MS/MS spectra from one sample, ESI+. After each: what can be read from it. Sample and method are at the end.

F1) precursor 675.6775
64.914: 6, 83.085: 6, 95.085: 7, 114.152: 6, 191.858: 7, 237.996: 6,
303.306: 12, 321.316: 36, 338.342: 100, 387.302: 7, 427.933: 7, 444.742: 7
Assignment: [2M+H]+ of FA 22:1 amide, C22H43NO. Another ion of the same compound would help confirm this.
Peak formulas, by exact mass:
338.342: C22H44NO+
321.316: C22H41O+
95.085: C7H11+
83.085: C6H11+

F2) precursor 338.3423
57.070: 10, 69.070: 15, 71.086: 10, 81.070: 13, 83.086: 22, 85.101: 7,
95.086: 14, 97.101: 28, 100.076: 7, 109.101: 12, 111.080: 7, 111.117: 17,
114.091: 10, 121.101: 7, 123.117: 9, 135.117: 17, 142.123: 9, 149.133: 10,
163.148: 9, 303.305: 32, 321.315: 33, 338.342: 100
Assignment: Composition C22H44NO+; not identified further. Class: Fatty Acyls. Possibly formed in the source.
Peak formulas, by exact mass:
338.342: precursor
321.315: C22H41O+
303.305: C22H39+
163.148: C12H19+
149.133: C11H17+
142.123: C8H16NO+
135.117: C10H15+
123.117: C9H15+
121.101: C9H13+
114.091: C6H12NO+
111.117: C8H15+
111.080: C7H11O+
109.101: C8H13+
100.076: C5H10NO+
97.101: C7H13+
95.086: C7H11+
85.101: C6H13+
83.086: C6H11+
81.070: C6H9+
71.086: C5H11+
69.070: C5H9+
57.070: C4H9+

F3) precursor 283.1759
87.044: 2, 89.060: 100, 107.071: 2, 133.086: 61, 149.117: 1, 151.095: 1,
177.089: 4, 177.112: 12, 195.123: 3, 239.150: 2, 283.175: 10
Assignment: [M+H]+, C12H26O7, OCCOCCOCCOCCOCCOCCO, Hexaethylene glycol [level 2] No standard was run, so an isomer is possible. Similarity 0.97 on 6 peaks.
Peak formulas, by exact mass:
283.175: precursor
239.150: C10H23O6+
195.123: C8H19O5+ (*OCCOCCOCCOCCO)
177.112: C8H17O4+ (*CCOCCOCCOCCO)
133.086: C6H13O3+ (*CCOCCOCCO)
89.060: C4H9O2+ (*CCOCCO)
87.044: C4H7O2+

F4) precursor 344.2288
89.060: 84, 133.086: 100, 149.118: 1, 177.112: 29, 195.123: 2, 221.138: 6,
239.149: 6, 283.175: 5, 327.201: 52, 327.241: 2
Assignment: heptaethylene glycol, OCCOCCOCCOCCOCCOCCOCCO; C14H30O8, [M+NH4]+. No standard was run. Class: Organooxygen compounds.
Peak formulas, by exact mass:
327.201: C14H31O8+
283.175: C12H27O7+ (*OCCOCCOCCOCCOCCOCCO)
239.149: C10H23O6+ (*OCCOCCOCCOCCOCCO)
177.112: C8H17O4+ (*CCOCCOCCOCCO)
133.086: C6H13O3+ (*CCOCCOCCO)
89.060: C4H9O2+ (*CCOCCO)
Structure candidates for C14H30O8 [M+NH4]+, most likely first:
heptaethylene glycol, OCCOCCOCCOCCOCCOCCOCCO (0.96)
other (0.04)

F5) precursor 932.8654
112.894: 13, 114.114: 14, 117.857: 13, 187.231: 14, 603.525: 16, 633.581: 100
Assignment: Ion C59H114NO6+, likely [M+NH4]+ of C59H110O6; structure open. Class: Glycerolipids.
Peak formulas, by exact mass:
633.581: C41H77O4+

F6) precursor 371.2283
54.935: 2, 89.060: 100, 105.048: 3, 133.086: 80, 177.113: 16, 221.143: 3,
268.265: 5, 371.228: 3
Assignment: Octaethylene glycol, OCCOCCOCCOCCOCCOCCOCCOCCO; C16H34O9, [M+H]+. No standard was run. Class: Organooxygen compounds.
Peak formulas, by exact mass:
371.228: precursor
177.113: C8H17O4+ (*CCOCCOCCOCCO)
133.086: C6H13O3+ (*CCOCCOCCO)
89.060: C4H9O2+ (*CCOCCO)
Structure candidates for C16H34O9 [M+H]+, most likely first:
Octaethylene glycol, OCCOCCOCCOCCOCCOCCOCCOCCO (0.92)
other (0.08)

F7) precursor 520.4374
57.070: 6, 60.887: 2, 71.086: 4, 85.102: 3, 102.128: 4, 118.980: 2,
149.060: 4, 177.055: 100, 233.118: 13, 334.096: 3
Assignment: Ion C32H58NO4+, likely [M+NH4]+ of C32H54O4; structure open.
Peak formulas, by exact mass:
233.118: C14H17O3+
177.055: C10H9O3+
149.060: C9H9O2+
71.086: C5H11+
57.070: C4H9+

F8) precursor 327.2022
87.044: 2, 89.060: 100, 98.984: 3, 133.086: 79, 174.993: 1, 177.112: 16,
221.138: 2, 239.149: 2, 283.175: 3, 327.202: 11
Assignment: Composition C14H31O8+; not identified further. Class: Organooxygen compounds.
Peak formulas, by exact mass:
327.202: precursor
177.112: C8H17O4+
133.086: C6H13O3+
89.060: C4H9O2+

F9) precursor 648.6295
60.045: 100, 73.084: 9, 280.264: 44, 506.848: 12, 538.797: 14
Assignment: Composition C42H82NO3+; not identified further. Class: Sphingolipids.
Peak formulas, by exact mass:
280.264: C18H34NO+
60.045: C2H6NO+

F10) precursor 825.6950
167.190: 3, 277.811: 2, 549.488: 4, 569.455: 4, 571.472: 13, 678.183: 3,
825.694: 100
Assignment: Ion C51H94NaO6+, likely [M+Na]+ of C51H94O6; structure open. Class: Glycerolipids.
Peak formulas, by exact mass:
825.694: precursor
569.455: C35H62NaO4+
549.488: C35H65O4+

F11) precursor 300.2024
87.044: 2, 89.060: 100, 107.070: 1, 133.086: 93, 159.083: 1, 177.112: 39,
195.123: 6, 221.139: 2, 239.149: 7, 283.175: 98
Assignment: Hexaethylene glycol, OCCOCCOCCOCCOCCOCCO; C12H26O7, [M+NH4]+. No standard was run. Class: Organooxygen compounds.
Peak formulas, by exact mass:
283.175: C12H27O7+
239.149: C10H23O6+ (*OCCOCCOCCOCCOCCO)
195.123: C8H19O5+ (*OCCOCCOCCOCCO)
133.086: C6H13O3+ (*CCOCCOCCO)
89.060: C4H9O2+ (*CCOCCO)
Structure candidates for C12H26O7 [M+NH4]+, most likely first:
Hexaethylene glycol, OCCOCCOCCOCCOCCOCCO (0.95)
other (0.05)

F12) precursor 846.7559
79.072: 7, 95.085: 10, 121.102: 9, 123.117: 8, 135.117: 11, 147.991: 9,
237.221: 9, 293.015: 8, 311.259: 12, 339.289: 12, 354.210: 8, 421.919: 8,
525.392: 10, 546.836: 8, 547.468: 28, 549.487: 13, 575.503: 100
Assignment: Best ion formula, uncertain: C53H100NO6+.
Peak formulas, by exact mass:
575.503: C37H67O4+
549.487: C35H65O4+
339.289: C21H39O3+
311.259: C19H35O3+
237.221: C16H29O+
135.117: C10H15+
123.117: C9H15+
121.102: C9H13+
95.085: C7H11+

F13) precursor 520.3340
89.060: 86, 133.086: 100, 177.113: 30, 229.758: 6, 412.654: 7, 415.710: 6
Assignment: undecaethylene glycol, OCCOCCOCCOCCOCCOCCOCCOCCOCCOCCOCCO; C22H46O12, [M+NH4]+. No standard was run. Class: Organooxygen compounds.
Peak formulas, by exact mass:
177.113: C8H17O4+ (*CCOCCOCCOCCO)
133.086: C6H13O3+ (*CCOCCOCCO)
89.060: C4H9O2+ (*CCOCCO)
Structure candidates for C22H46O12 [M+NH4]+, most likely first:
undecaethylene glycol, OCCOCCOCCOCCOCCOCCOCCOCCOCCOCCOCCO (0.94)
other (0.06)

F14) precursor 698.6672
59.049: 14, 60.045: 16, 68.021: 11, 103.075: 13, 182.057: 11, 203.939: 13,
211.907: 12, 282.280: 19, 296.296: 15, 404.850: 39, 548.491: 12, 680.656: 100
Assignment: Ion C43H88NO5+, likely [M+H]+ of C43H87NO5; structure open. Class: Sphingolipids.
Peak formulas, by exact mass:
680.656: C43H86NO4+
282.280: C18H36NO+
103.075: C5H11O2+
60.045: C2H6NO+
59.049: C3H7O+

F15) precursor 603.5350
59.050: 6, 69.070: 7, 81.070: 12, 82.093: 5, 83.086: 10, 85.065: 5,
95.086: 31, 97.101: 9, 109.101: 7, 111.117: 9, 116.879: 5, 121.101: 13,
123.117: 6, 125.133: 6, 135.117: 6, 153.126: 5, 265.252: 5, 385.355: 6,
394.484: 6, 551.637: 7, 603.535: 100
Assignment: Best ion formula, uncertain: C39H71O4+.
Peak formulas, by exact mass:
603.535: precursor
135.117: C10H15+
125.133: C9H17+
123.117: C9H15+
121.101: C9H13+
111.117: C8H15+
109.101: C8H13+
97.101: C7H13+
95.086: C7H11+
85.065: C5H9O+
83.086: C6H11+
81.070: C6H9+
69.070: C5H9+
59.050: C3H7O+

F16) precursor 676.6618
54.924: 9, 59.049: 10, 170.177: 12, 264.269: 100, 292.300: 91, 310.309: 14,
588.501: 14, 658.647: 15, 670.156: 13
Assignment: Ion C44H86NO3+, likely [M+H]+ of C44H85NO3; structure open. Class: Sphingolipids.
Peak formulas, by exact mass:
292.300: C20H38N+
264.269: C18H34N+
59.049: C3H7O+

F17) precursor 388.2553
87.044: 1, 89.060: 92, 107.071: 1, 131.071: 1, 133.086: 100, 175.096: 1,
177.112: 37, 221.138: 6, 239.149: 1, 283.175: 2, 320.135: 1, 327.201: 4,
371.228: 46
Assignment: Octaethylene glycol, OCCOCCOCCOCCOCCOCCOCCOCCO; C16H34O9, [M+NH4]+. No standard was run. Class: Organooxygen compounds.
Peak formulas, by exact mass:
371.228: C16H35O9+
177.112: C8H17O4+ (*CCOCCOCCOCCO)
133.086: C6H13O3+ (*CCOCCOCCO)
89.060: C4H9O2+ (*CCOCCO)
Structure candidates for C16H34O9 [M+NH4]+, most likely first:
Octaethylene glycol, OCCOCCOCCOCCOCCOCCOCCOCCO (0.92)
other (0.08)

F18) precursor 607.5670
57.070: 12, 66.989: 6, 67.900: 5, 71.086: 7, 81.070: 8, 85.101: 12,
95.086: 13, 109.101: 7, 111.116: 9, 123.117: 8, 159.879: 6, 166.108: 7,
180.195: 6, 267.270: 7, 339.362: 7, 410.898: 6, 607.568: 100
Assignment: Composition C39H75O4+; not identified further.
Peak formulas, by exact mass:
607.568: precursor
339.362: C23H47O+
123.117: C9H15+
111.116: C8H15+
109.101: C8H13+
95.086: C7H11+
85.101: C6H13+
81.070: C6H9+
71.086: C5H11+
57.070: C4H9+

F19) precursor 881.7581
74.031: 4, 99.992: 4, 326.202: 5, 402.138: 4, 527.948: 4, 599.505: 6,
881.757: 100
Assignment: Best ion formula, uncertain: C55H102NaO6+.
Peak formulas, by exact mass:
881.757: precursor
599.505: C39H67O4+

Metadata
Sample origin: Homo sapiens
MS platform: Thermo Q Exactive Orbitrap
Material: LNCaP AI cells
Method: positive polarity, reversed-phase C18
Extract: butanol-methanol (1:1)
Run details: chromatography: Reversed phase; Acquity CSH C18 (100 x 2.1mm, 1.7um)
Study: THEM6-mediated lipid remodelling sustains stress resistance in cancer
